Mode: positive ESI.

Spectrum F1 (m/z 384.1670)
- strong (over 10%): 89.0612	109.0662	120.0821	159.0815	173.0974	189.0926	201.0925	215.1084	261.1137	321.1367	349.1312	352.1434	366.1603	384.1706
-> The ion is C18H26NO8+. RT 5.0 min.
Peak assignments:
  89.0612 C4H9O2+
  109.0662 C7H9O+
  159.0815 C11H11O+
  173.0974 C12H13O+
  189.0926 C12H13O2+ (C6H13NO6 lost)
  201.0925 C13H13O2+ (C5H13NO6 lost)
  215.1084 C14H15O2+ (C4H11NO6 lost)
  261.1137 C15H17O4+ (C3H9NO4 lost)
  321.1367 C17H21O6+ (CH5NO2 lost)
  349.1312 C18H21O7+ (H2O + NH3 lost)
  352.1434 C17H22NO7+ (CH4O lost)
  384.1706 precursor

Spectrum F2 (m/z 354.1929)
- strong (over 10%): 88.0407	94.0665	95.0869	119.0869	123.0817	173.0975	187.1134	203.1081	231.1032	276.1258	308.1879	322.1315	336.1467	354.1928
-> The ion is C18H28NO6+. RT 5.2 min.
Peak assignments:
  88.0407 C3H6NO2+
  94.0665 C6H8N+
  95.0869 C7H11+
  119.0869 C9H11+
  173.0975 C12H13O+ (C6H15NO5 lost)
  187.1134 C13H15O+ (C5H13NO5 lost)
  203.1081 C13H15O2+ (C5H13NO4 lost)
  276.1258 C15H18NO4+ (C3H10O2 lost)
  308.1879 C17H26NO4+ (CH2O2 lost)
  354.1928 precursor

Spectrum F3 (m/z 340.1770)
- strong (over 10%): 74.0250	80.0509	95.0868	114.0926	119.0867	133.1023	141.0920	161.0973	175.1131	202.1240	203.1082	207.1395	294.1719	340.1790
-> Likely formula C17H25NO6 ([M+H]+, ion C17H26NO6+). Likely class: Carboxylic acids and derivatives. RT 5.1 min.
Peak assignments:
  74.0250 C2H4NO2+
  80.0509 C5H6N+
  95.0868 C7H11+
  114.0926 C6H12NO+
  119.0867 C9H11+
  141.0920 C8H13O2+ (C9H13NO4 lost)
  161.0973 C11H13O+ (C6H13NO5 lost)
  175.1131 C12H15O+ (C5H11NO5 lost)
  202.1240 C13H16NO+ (C4H10O5 lost)
  203.1082 C13H15O2+ (C4H11NO4 lost)
  207.1395 C13H19O2+ (C4H7NO4 lost)
  294.1719 C16H24NO4+ (CH2O2 lost)
  340.1790 precursor

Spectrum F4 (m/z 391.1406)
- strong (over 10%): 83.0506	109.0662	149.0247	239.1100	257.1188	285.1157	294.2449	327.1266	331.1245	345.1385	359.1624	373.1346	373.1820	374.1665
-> The ion is C20H23O8+. RT 5.1 min.
Peak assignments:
  83.0506 C5H7O+
  109.0662 C7H9O+
  149.0247 C8H5O3+
  257.1188 C16H17O3+ (C4H6O5 lost)
  285.1157 C17H17O4+ (C3H6O4 lost)
  327.1266 C19H19O5+ (CH2O2 + H2O lost)

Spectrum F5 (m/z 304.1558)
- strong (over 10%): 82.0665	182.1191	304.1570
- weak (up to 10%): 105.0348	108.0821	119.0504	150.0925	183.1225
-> Likely formula C17H21NO4 ([M+H]+, ion C17H22NO4+). Likely class: Benzene and substituted derivatives. RT 5.1 min.
Peak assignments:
  82.0665 C5H8N+
  105.0348 C7H5O+ (C10H17NO3 lost)
  150.0925 C9H12NO+ (C8H10O3 lost)
  182.1191 C10H16NO2+ (C7H6O2 lost)
  304.1570 precursor

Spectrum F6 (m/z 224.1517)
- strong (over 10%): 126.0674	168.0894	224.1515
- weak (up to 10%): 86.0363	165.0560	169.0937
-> Likely formula C10H17N5O ([M+H]+, ion C10H18N5O+). Likely class: Triazines. RT 4.9 min.
Ranked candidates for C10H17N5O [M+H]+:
  CC(C)(C)Nc1nc(NC2CC2)nc(=O)[nH]1, p=49%
  C=CCOc1nc(N)nc(NC(C)(C)C)n1 (in silico), p=4%
  something else, p=47%
Peak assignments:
  126.0674 C5H8N3O+ (C5H10N2 lost)
  168.0894 C6H10N5O+ (C4H8 lost)
  224.1515 precursor

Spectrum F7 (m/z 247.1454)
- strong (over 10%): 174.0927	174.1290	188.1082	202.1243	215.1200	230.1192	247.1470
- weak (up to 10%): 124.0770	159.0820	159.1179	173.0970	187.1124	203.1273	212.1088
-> The ion is C14H19N2O2+. RT 5.1 min.
Peak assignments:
  124.0770 C7H10NO+ (C7H9NO lost)
  159.0820 C11H11O+ (C3H8N2O lost)
  159.1179 C12H15+ (C2H4N2O2 lost)
  173.0970 C12H13O+ (C2H6N2O lost)
  174.0927 C11H12NO+ (C3H7NO lost)
  174.1290 C12H16N+ (C2H3NO2 lost)
  188.1082 C12H14NO+ (C2H5NO lost)
  202.1243 C13H16NO+ (CH3NO lost)
  212.1088 C14H14NO+ (H2O + NH3 lost)
  215.1200 C13H15N2O+ (CH4O lost)
  230.1192 C14H16NO2+ (NH3 lost)
  247.1470 precursor

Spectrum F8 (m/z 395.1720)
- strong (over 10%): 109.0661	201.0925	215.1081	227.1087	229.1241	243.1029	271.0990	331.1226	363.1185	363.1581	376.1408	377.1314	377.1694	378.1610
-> Likely formula C20H26O8 ([M+H]+, ion C20H27O8+). RT 5.0 min.
Peak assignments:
  109.0661 C7H9O+
  201.0925 C13H13O2+ (C7H14O6 lost)
  215.1081 C14H15O2+ (C6H12O6 lost)
  227.1087 C15H15O2+ (C5H12O6 lost)
  229.1241 C15H17O2+ (C5H10O6 lost)
  243.1029 C15H15O3+ (C5H12O5 lost)

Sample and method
Listed for the study as a whole: Synechococcus, environmental samples
MS platform: Q Exactive
This injection: method: Pos mode, MS2
Title: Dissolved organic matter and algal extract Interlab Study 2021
